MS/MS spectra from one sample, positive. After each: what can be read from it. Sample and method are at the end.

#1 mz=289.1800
95.0858, 4 C7H11+ / 121.1014, 4 C9H13+ / 185.1330, 4 C14H17+ / 197.0968, 4 / 203.1070, 10 C13H15O2+ (C5H10O lost) / 215.1072, 21 C14H15O2+ (C4H10O lost) / 229.1229, 13 C15H17O2+ (C3H8O lost) / 229.1592, 6 C16H21O+ (C2H4O2 lost) / 243.1749, 9 C17H23O+ (CH2O2 lost) / 253.1589, 5 C18H21O+ (2 H2O lost) / 271.1335, 5 / 271.1695, 41 C18H23O2+ (H2O lost) / 271.2048, 5 / 289.1800, 100 precursor
Result: The ion is C18H25O3+. It comes off at 17.7 min.

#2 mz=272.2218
57.0701, 11 C4H9+ / 71.0857, 10 C5H11+ / 114.0916, 100 C6H12NO+ / 120.0559, 5 / 132.1021, 23 C6H14NO2+ / 141.1277, 5 C9H17O+ / 254.0815, 6
Result: C15H30NO3+; most likely C15H29NO3 as [M+H]+. No structure assigned. It comes off at 17.7 min.
Possible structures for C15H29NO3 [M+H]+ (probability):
- 6-(7-methyloctanoylamino)hexanoic acid, CC(C)CCCCCC(=O)NCCCCCC(=O)O: 0.10
- not listed: 0.90

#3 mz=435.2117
95.0856, 2 / 109.1013, 3 / 121.1011, 2 / 146.9820, 53 C2H5NaO4P+ / 155.0681, 53 C6H12NaO3+ / 164.9925, 7 C2H7NaO5P+ / 203.0446, 5 C6H13NaO4P+ / 217.0239, 9 C6H11NaO5P+ / 221.0549, 4 C6H15NaO5P+ / 235.0345, 34 C6H13NaO6P+ / 265.0812, 11 / 321.1447, 4 C12H27NaO6P+ / 335.1233, 83 C12H25NaO7P+ / 435.2118, 100 precursor
Result: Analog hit: a known compound | CCCCOCCOP(=O)(OCCOCCCC)OCCOCCC(C)O | [M+Na]+ | delta -2.0157 | -H2. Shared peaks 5, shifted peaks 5. That gives C18H37O8P ([M+Na]+). Probably two fewer hydrogens (one more ring or double bond); the site is not known. The link is tentative. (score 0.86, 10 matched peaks). It comes off at 17.8 min.

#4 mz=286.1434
84.0810, 3 C5H10N+ tetrahydropyridinium (piperidine type) / 86.0966, 3 C5H12N+ from *N1CCCCC1 / 112.0760, 8 C6H10NO+ from *C(=O)N1CCCCC1 / 130.0654, 7 / 135.0443, 15 C8H7O2+ / 173.0601, 4 C11H9O2+ from *C=CC=Cc1ccc2c(c1)OCO2 / 201.0550, 100 C12H9O3+ from *C(=O)C=CC=Cc1ccc2c(c1)OCO2 / 286.1439, 58 precursor
Result: Neutral formula C17H19NO3 ([M+H]+); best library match Piperine, SMILES O=C(C=CC=Cc1ccc2c(c1)OCO2)N1CCCCC1. It comes off at 17.8 min.

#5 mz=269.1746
57.0702, 56 C4H9+ / 71.0858, 57 C5H11+ / 95.0857, 93 C7H11+ / 109.1015, 100 C8H13+ / 123.1170, 60 C9H15+ / 153.0913, 51 C9H13O2+ / 163.1484, 73 C12H19+ / 165.1640, 79 C12H21+ / 209.1329, 45 / 209.1541, 50 C13H21O2+ (C2H4O2 lost) / 223.1484, 59 / 227.1434, 44 / 251.1432, 58 / 269.1732, 79 precursor
Result: The ion is C15H25O4+. It comes off at 17.8 min.

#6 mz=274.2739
56.0498, 6 C3H6N+ / 57.0702, 16 C4H9+ / 71.0857, 15 C5H11+ / 74.0602, 4 C3H8NO+ / 85.1014, 9 C6H13+ / 88.0758, 11 C4H10NO+ / 92.0708, 83 C3H10NO2+ / 226.2528, 4 C15H32N+ (CH4O2 lost) / 256.2636, 2 / 274.2741, 100 precursor
Result: C16H36NO2+; most likely C16H35NO2 as [M+H]+. No structure assigned. It comes off at 17.8 min.

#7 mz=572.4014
57.0338, 4 C3H5O+ / 58.0654, 28 / 59.0494, 100 C3H7O+ / 103.0755, 18 C5H11O2+ / 104.0708, 41 / 105.0742, 14 / 117.0912, 17 C6H13O2+ / 125.0000, 11 / 131.0705, 96 C6H11O3+ / 169.0262, 9 / 439.9993, 21 / 441.0020, 31 / 468.0306, 7 / 469.0334, 17
Result: The ion is C27H58NO11+. It comes off at 17.8 min.

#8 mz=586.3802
59.0494, 70 C3H7O+ / 103.0756, 19 C5H11O2+ / 117.0912, 9 C6H13O2+ / 131.0705, 100 C6H11O3+ / 175.1332, 2 / 189.1124, 2
Result: C27H56NO12+; most likely C27H52O12 as [M+NH4]+. No structure assigned. It comes off at 17.9 min.

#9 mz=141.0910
55.0545, 100 C4H7+ (C4H6O2 lost) / 67.0546, 15 C5H7+ (C3H6O2 lost) / 69.0336, 72 C4H5O+ (C4H8O lost) / 71.0495, 19 C4H7O+ (C4H6O lost) / 81.0701, 24 C6H9+ (C2H4O2 lost) / 82.8971, 18 / 87.0442, 38 C4H7O2+ (C4H6 lost) / 95.0857, 34 C7H11+ (CH2O2 lost) / 111.9275, 17 / 115.0545, 17 / 123.0441, 18 / 123.0807, 20 C8H11O+ (H2O lost) / 141.0913, 69 precursor
Result: The ion is C8H13O2+. It comes off at 17.9 min.

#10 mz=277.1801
57.0701, 4 C4H9+ / 95.0857, 5 C7H11+ / 107.0855, 3 C8H11+ / 121.1012, 3 C9H13+ / 175.1121, 5 C12H15O+ / 199.1484, 3 C15H19+ (C2H6O3 lost) / 203.1069, 7 C13H15O2+ (C4H10O lost) / 217.1590, 3 C15H21O+ (C2H4O2 lost) / 231.1743, 6 C16H23O+ (CH2O2 lost) / 235.1695, 36 C15H23O2+ (C2H2O lost) / 245.1529, 4 / 259.1337, 4 / 259.1690, 7 C17H23O2+ (H2O lost) / 277.1787, 100 precursor
Result: The ion is C17H25O3+. It comes off at 17.9 min.

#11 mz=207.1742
95.0858, 14 C7H11+ / 107.0857, 16 C8H11+ / 119.0858, 21 C9H11+ (C5H12O lost) / 133.1013, 24 C10H13+ (C4H10O lost) / 137.0963, 13 C9H13O+ (C5H10 lost) / 147.1171, 62 C11H15+ (C3H8O lost) / 149.1326, 14 C11H17+ (C3H6O lost) / 151.0757, 16 / 151.1118, 13 C10H15O+ (C4H8 lost) / 161.0966, 14 / 161.1327, 37 C12H17+ (C2H6O lost) / 189.1277, 26 / 189.1641, 38 C14H21+ (H2O lost) / 207.1748, 100 precursor
Result: The ion is C14H23O+. It comes off at 17.9 min.

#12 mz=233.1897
95.0857, 18 C7H11+ / 113.0961, 15 C7H13O+ / 119.0859, 25 C9H11+ / 145.1016, 15 C11H13+ (C5H12O lost) / 159.1171, 22 C12H15+ (C4H10O lost) / 173.1328, 38 C13H17+ (C3H8O lost) / 175.1486, 15 C13H19+ (C3H6O lost) / 177.1275, 23 C12H17O+ (C4H8 lost) / 187.1485, 40 C14H19+ (C2H6O lost) / 191.1434, 47 C13H19O+ (C3H6 lost) / 205.1592, 17 C14H21O+ (C2H4 lost) / 215.1435, 33 / 215.1797, 21 C16H23+ (H2O lost) / 233.1902, 100 precursor
Result: The ion is C16H25O+. It comes off at 18.0 min.

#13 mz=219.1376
119.0858, 64 C9H11+ / 121.1014, 19 C9H13+ (C5H6O2 lost) / 133.1013, 20 C10H13+ (C4H6O2 lost) / 135.0806, 23 C9H11O+ (C5H8O lost) / 145.1014, 22 C11H13+ (C3H6O2 lost) / 159.0134, 49 / 159.1170, 33 C12H15+ (C2H4O2 lost) / 161.1327, 28 C12H17+ (C2H2O2 lost) / 173.1327, 57 C13H17+ (CH2O2 lost) / 175.1483, 20 C13H19+ (CO2 lost) / 177.1275, 23 C12H17O+ (C2H2O lost) / 201.1277, 20 C14H17O+ (H2O lost) / 201.1640, 41 / 219.1384, 100 precursor
Result: The ion is C14H19O2+. It comes off at 18.0 min.

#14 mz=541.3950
57.0338, 9 C3H5O+ / 59.0494, 100 C3H7O+ / 99.0807, 3 C6H11O+ / 115.0757, 3 C6H11O2+ / 117.0912, 20 C6H13O2+ / 139.0157, 14 / 175.1332, 3 C9H19O3+ / 523.3048, 3
Result: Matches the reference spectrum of PPG (9). Formula C27H56O10, ion [M+H]+, structure CC(O)COC(C)COC(C)COC(C)COC(C)COC(C)COC(C)COC(C)COC(C)CO. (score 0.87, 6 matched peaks). It comes off at 18.0 min.

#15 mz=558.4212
57.0338, 10 C3H5O+ / 59.0494, 100 C3H7O+ / 99.0806, 3 / 115.0756, 4 C6H11O2+ / 117.0912, 30 C6H13O2+ / 175.1329, 4 C9H19O3+
Result: Best structure, with high confidence: PPG (9), CC(O)COC(C)COC(C)COC(C)COC(C)COC(C)COC(C)COC(C)COC(C)CO (C27H56O10, [M+NH4]+). Class: Organooxygen compounds. It comes off at 18.1 min.
Possible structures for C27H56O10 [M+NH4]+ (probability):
- PPG (9), CC(O)COC(C)COC(C)COC(C)COC(C)COC(C)COC(C)COC(C)COC(C)CO: 0.97
- not listed: 0.03

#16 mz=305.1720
81.0700, 1 C6H9+ / 95.0857, 2 C7H11+ / 107.0858, 1 C8H11+ / 123.1170, 1 C9H15+ / 133.1012, 1 C10H13+ / 135.1170, 2 C10H15+ / 161.0960, 1 C11H13O+ / 245.1901, 1 / 259.1693, 2 / 259.2060, 2 / 273.1462, 4 C15H22NaO3+ (CH4O lost) / 287.1631, 3 C16H24NaO3+ (H2O lost) / 287.2004, 2 / 305.1725, 100 precursor
Result: The ion is C16H26NaO4+. Another ion of the same compound would help confirm this. It comes off at 18.1 min.

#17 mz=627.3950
57.0338, 3 / 59.0494, 100 C3H7O+ / 103.0756, 22 C5H11O2+ / 117.0912, 10 C6H13O2+ / 131.0705, 96 C6H11O3+ / 355.1320, 2
Result: The ion is C30H59O13+. It comes off at 18.2 min.

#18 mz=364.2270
217.1102, 8 / 230.1178, 2 / 244.1335, 100 C15H18NO2+ / 258.1491, 41 C16H20NO2+ / 272.1644, 4 / 273.1725, 90 C17H23NO2+• / 292.1328, 2 / 304.1138, 3 / 307.1567, 4 / 308.1648, 73 C20H22NO2+ (C4H8 lost) / 332.2024, 2 / 364.2275, 81 precursor
Result: Ion formula probably C24H30NO2+. It comes off at 18.2 min.

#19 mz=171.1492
57.0701, 3 C4H9+ / 72.0445, 23 C3H6NO+ (C6H13N lost) / 73.0285, 3 / 83.0857, 6 C6H11+ (C3H8N2O lost) / 89.0711, 53 C3H9N2O+ (C6H10 lost) / 124.9365, 3 / 128.0622, 3 / 128.9868, 3 / 129.0702, 6 / 143.0022, 3 / 143.0858, 23 / 156.0937, 16 / 157.0181, 33 / 171.1494, 100 precursor
Result: C9H19N2O+; most likely C9H18N2O as [M+H]+. No structure assigned. It comes off at 18.2 min.
Possible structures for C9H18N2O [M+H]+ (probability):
- 3-Cyclohexyl-1,1-dimethylurea, CN(C)C(=O)NC1CCCCC1: 0.31
- not listed: 0.69

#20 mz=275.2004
57.0702, 14 C4H9+ / 159.1172, 23 C12H15+ / 173.1328, 22 C13H17+ / 175.1122, 19 C12H15O+ / 177.1277, 11 C12H17O+ (C6H10O lost) / 201.1278, 54 C14H17O+ (C4H10O lost) / 215.1434, 24 C15H19O+ (C3H8O lost) / 215.1801, 9 C16H23+ (C2H4O2 lost) / 219.1383, 11 C14H19O2+ (C4H8 lost) / 229.1590, 10 C16H21O+ (C2H6O lost) / 257.1532, 17 / 257.1906, 16 C18H25O+ (H2O lost) / 261.1490, 9 / 275.2002, 100 precursor
Result: The ion is C18H27O2+. It comes off at 18.2 min.

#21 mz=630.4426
57.0338, 3 / 59.0494, 87 C3H7O+ / 103.0756, 19 C5H11O2+ / 115.0755, 2 / 117.0912, 17 C6H13O2+ / 131.0705, 100 C6H11O3+ / 175.1335, 3
Result: C30H64NO12+; most likely C30H60O12 as [M+NH4]+. No structure assigned. It comes off at 18.3 min.
Possible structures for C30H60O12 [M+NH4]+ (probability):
- CC(O)COC(C)COC(C)COC(C)COC(C)COC(C)COC(C)COC(C)COC(C)COC(C)C(=O)O (in silico): 0.11
- CC(O)COC(C)COC(C)COC(C)COC(C)COC(C)COC(C)COC(C)COC(C)COCCC(=O)O: 0.04
- not listed: 0.85

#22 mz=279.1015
81.0701, 3 / 95.0858, 4 / 109.1014, 3 / 167.0858, 23 C13H11+ / 179.0859, 10 C14H11+ / 195.0807, 40 C14H11O+ (C4H4O2 lost) / 205.0651, 6 C15H9O+ (C3H6O2 lost) / 223.0756, 100 C15H11O2+ (C3H4O lost) / 233.0601, 19 C16H9O2+ (C2H6O lost) / 233.1324, 4 / 251.0706, 20 C16H11O3+ (C2H4 lost) / 261.1271, 4 / 261.1853, 4 / 279.1016, 6 precursor
Result: The ion is C18H15O3+. It comes off at 18.3 min.

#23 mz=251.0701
57.0702, 34 / 139.0392, 7 / 145.0286, 6 C9H5O2+ / 167.0858, 88 C13H11+ (C3O3 lost) / 178.0780, 7 / 179.0857, 27 C14H11+ (C2O3 lost) / 195.0808, 98 C14H11O+ (C2O2 lost) / 195.1018, 79 / 205.0649, 9 C15H9O+ (CH2O2 lost) / 205.0763, 6 / 209.1328, 12 / 223.0755, 100 C15H11O2+ (CO lost) / 233.0599, 15 C16H9O2+ (H2O lost) / 251.0704, 6 precursor
Result: The ion is C16H11O3+. It comes off at 18.3 min.

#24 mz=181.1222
57.0702, 11 C4H9+ / 83.0857, 18 C6H11+ (C5H6O2 lost) / 93.0701, 9 C7H9+ (C4H8O2 lost) / 95.0857, 12 C7H11+ (C4H6O2 lost) / 107.0857, 13 C8H11+ (C3H6O2 lost) / 121.1013, 19 C9H13+ (C2H4O2 lost) / 125.0599, 20 C7H9O2+ (C4H8 lost) / 135.1170, 47 C10H15+ (CH2O2 lost) / 139.0756, 7 C8H11O2+ (C3H6 lost) / 149.0236, 37 / 153.1277, 10 C10H17O+ (CO lost) / 163.0392, 20 / 163.1120, 14 C11H15O+ (H2O lost) / 181.1225, 100 precursor
Result: The ion is C11H17O2+. It comes off at 18.5 min.

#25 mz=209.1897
57.0701, 8 C4H9+ / 83.0858, 6 C6H11+ / 95.0857, 17 C7H11+ / 107.0857, 8 C8H11+ / 109.1013, 9 C8H13+ / 121.1013, 8 C9H13+ (C5H12O lost) / 125.0963, 14 C8H13O+ (C6H12 lost) / 135.1170, 16 C10H15+ (C4H10O lost) / 149.1327, 7 C11H17+ (C3H8O lost) / 153.1277, 20 C10H17O+ (C4H8 lost) / 163.1484, 6 C12H19+ (C2H6O lost) / 167.1433, 6 C11H19O+ (C3H6 lost) / 181.1012, 6 / 209.1903, 100 precursor
Result: The ion is C14H25O+. It comes off at 18.5 min.

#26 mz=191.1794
69.0701, 8 C5H9+ / 83.0857, 13 C6H11+ / 93.0701, 9 C7H9+ (C7H14 lost) / 95.0858, 11 C7H11+ (C7H12 lost) / 107.0857, 20 C8H11+ (C6H12 lost) / 109.1013, 10 C8H13+ (C6H10 lost) / 121.1014, 36 C9H13+ (C5H10 lost) / 131.0859, 7 / 135.1171, 100 C10H15+ (C4H8 lost) / 145.1015, 12 / 149.1328, 16 C11H17+ (C3H6 lost) / 173.0965, 6 / 173.1330, 11 / 191.1797, 69 precursor
Result: The ion is C14H23+. It comes off at 18.5 min.

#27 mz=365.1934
83.0857, 7 C6H11+ / 95.0858, 7 C7H11+ / 99.0055, 100 C2H4NaO3+ / 107.0856, 11 C8H11+ / 109.1015, 8 C8H13+ / 121.1014, 13 C9H13+ / 135.1170, 43 C10H15+ / 184.9828, 15 / 191.1801, 6 C14H23+ / 267.1721, 21 / 289.1780, 8 C16H26NaO3+ (C2H4O3 lost) / 333.1122, 6 / 347.1292, 35 / 347.1633, 6
Result: C18H30NaO6+; most likely C18H30O6 as [M+Na]+. No structure assigned. It comes off at 18.5 min.

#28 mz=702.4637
57.0338, 2 / 59.0494, 79 C3H7O+ / 103.0756, 18 C5H11O2+ / 117.0912, 10 C6H13O2+ / 131.0705, 100 C6H11O3+ / 175.1332, 2
Result: C33H68NO14+; most likely C33H64O14 as [M+NH4]+. No structure assigned. It comes off at 18.5 min.

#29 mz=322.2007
71.0493, 3 / 143.0858, 41 C11H11+ / 185.1329, 62 C14H17+ / 203.1072, 18 C13H15O2+ / 213.1277, 100 C15H17O+ / 245.1539, 49 C16H21O2+ (C2H7NO2 lost) / 273.1488, 17 C17H21O3+ (CH7NO lost) / 290.2092, 5 / 304.2272, 3
Result: C18H28NO4+; most likely C18H24O4 as [M+NH4]+. No structure assigned. It comes off at 18.5 min.

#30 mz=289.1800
95.0856, 5 C7H11+ / 109.1015, 4 C8H13+ / 121.1015, 3 C9H13+ / 133.1015, 3 C10H13+ / 147.1173, 4 C11H15+ / 159.1173, 3 C12H15+ / 173.0966, 3 C12H13O+ / 201.0913, 5 / 229.1597, 4 C16H21O+ (C2H4O2 lost) / 243.1745, 80 C17H23O+ (CH2O2 lost) / 243.2113, 4 / 257.1524, 6 / 271.1693, 100 C18H23O2+ (H2O lost) / 289.1790, 76 precursor
Result: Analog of Steviol (C=C1CC23CCC4C(C)(C(=O)O)CCCC4(C)C2CCC1(O)C3); mass difference -30.0470, -C2H6. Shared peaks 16, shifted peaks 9. Ion C18H25O3+, neutral C18H24O3. The link is tentative. It comes off at 18.5 min.

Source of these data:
Acquired on: Q Exactive HF
Method: LC-HRMS Q Exactive HF, positive mode
Material: river surface water
Setting: river, Luxembourg monitoring
Extract: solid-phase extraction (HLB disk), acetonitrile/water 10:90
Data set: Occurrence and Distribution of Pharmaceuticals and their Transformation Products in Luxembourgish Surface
